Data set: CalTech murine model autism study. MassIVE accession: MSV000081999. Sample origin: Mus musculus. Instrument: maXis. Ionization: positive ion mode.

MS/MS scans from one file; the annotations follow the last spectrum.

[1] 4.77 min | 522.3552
522.3577 [100] C26H53NO7P+ (precursor)
507.9907 [2]
507.4832 [3]
504.3385 [3]
504.2278 [3]
502.9698 [3]
498.4964 [3]
470.1591 [2]
432.4625 [3]
432.3558 [3] C24H51NO3P+ (loss of C2H2O4)
419.2677 [3] C25H40O3P+
410.0556 [2]
398.8364 [3]
388.9158 [2]
339.2865 [5] C21H39O3+
334.9439 [3]
329.8257 [3]
266.2742 [2]
258.8853 [3]
258.1098 [2]
253.9422 [2]
221.0546 [2]
214.0629 [2]
184.0742 [71]
115.0373 [3]
105.1117 [3]
104.1055 [24] C5H14NO+
86.0966 [3] C5H12N+
[2] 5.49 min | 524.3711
524.3726 [97] C26H55NO7P+ (precursor)
522.3198 [5]
521.1140 [4]
512.7771 [6]
484.6671 [6]
482.0021 [6]
447.2818 [5]
405.9326 [6]
394.1201 [6]
388.9006 [9]
369.1304 [6]
363.9196 [5]
345.8941 [5]
342.3130 [4] C24H40N+
324.9426 [10]
314.8501 [7]
298.0286 [8]
291.0228 [8]
284.8596 [5]
283.0279 [5]
258.1129 [4]
248.8870 [5]
230.8578 [6]
184.0727 [100] C5H15NO4P+
125.0028 [7]
118.0369 [5]
104.1104 [8]
86.1000 [5]
[3] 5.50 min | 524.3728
524.3708 [100] C26H55NO7P+ (precursor)
507.4908 [5]
464.0875 [5]
462.8504 [7]
437.9740 [6]
400.9802 [5]
398.7811 [4]
384.8094 [4]
381.0063 [4]
380.9699 [6]
362.1330 [4]
356.8679 [4]
342.3045 [5]
341.3119 [6]
340.8728 [5]
339.2164 [4]
329.8801 [5]
314.8963 [4]
312.9284 [4]
307.9671 [5]
295.1924 [5]
286.9203 [6]
224.9314 [7]
219.9597 [4]
217.9635 [8]
184.0725 [70] C5H15NO4P+
125.0018 [4]
104.1052 [13]
[4] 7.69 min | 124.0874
124.0859 [100] C6H10N3+ (precursor)
115.9623 [2]
90.9492 [2]
83.0610 [6] C4H7N2+ (loss of C2H3N)
[5] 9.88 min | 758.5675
758.5679 [16] C42H81NO8P+ (precursor)
755.5469 [4]
185.0804 [7] C9H13O4+
184.0738 [100]
124.9984 [4]
85.1024 [3]
[6] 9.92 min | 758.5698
758.5691 [43] C42H81NO8P+ (precursor)
756.5548 [7]
686.5497 [4]
216.1006 [3]
186.0848 [4]
185.0736 [4]
184.8889 [4]
184.0736 [100] C5H15NO4P+
[7] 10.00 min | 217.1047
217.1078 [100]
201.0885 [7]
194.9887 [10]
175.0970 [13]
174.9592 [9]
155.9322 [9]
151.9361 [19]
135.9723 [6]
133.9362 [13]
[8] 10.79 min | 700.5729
698.4624 [6]
684.5602 [5]
683.5568 [16]
682.5630 [37] C40H76NO7+ (loss of H2O)
669.3088 [4]
572.5845 [3]
538.5230 [8]
521.5125 [14]
520.5034 [30] C34H66NO2+
520.4072 [4]
503.5123 [7]
465.7787 [4]
342.7808 [3]
342.7137 [3]
314.7728 [4]
283.2890 [4]
282.2793 [15] C18H36NO+
266.2914 [4]
265.2717 [31]
264.2699 [100] C18H34N+
256.2673 [5]
252.2703 [14]
247.2537 [4]
244.8391 [4]
237.0564 [3]
184.8931 [3]
166.0938 [5]
80.9476 [4]

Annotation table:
1 (522.3552): lysophosphatidylcholine; LPC 18:1; C26H52NO7P; [M+H]+.
2 (524.3711): The ion is C26H55NO7P+. Likely class: Glycerophospholipids. Estimated probability 1.00.
3 (524.3728): The ion is C26H55NO7P+. Likely class: Glycerophospholipids.
4 (124.0874): The ion is C6H10N3+.
5 (758.5675): Fragments are those of a phosphatidylcholine. Mass fits PC 34:2, C42H80NO8P, as [M+H]+.
6 (758.5698): PC 34:2, C42H80NO8P, [M+H]+; phosphatidylcholine by its class-specific fragments. Sum composition; the individual chains are not resolved.
7 (217.1047): Not annotated.
8 (700.5729): Head-group and chain ions give hexosylceramide: HexCer 18:1;O2/16:0, C40H77NO8, [M+H]+.
